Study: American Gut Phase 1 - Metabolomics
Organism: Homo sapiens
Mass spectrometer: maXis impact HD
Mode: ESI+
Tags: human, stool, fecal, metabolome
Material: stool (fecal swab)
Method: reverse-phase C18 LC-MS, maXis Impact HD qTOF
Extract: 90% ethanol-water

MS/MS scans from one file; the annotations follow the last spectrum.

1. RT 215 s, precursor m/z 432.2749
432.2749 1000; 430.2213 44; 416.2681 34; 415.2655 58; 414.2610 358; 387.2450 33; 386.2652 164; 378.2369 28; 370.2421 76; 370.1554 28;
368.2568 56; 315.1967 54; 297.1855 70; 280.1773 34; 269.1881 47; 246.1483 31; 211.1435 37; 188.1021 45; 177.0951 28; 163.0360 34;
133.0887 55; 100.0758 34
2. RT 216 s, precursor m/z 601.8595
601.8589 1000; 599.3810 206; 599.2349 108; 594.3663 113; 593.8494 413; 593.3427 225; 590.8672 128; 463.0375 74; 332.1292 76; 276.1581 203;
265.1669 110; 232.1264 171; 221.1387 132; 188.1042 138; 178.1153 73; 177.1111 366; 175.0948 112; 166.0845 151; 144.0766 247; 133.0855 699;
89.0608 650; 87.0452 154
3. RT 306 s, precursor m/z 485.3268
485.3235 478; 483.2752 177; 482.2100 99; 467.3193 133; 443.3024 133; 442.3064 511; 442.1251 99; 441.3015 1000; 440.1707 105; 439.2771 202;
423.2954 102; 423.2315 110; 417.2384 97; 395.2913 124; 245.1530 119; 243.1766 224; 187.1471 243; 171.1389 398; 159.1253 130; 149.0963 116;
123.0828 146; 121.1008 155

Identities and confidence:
1 (432.2749): Ion formula C25H38NO5+; adduct and structure open.
2 (601.8595): Not annotated.
3 (485.3268): Ion formula C30H45O5+; adduct and structure open.
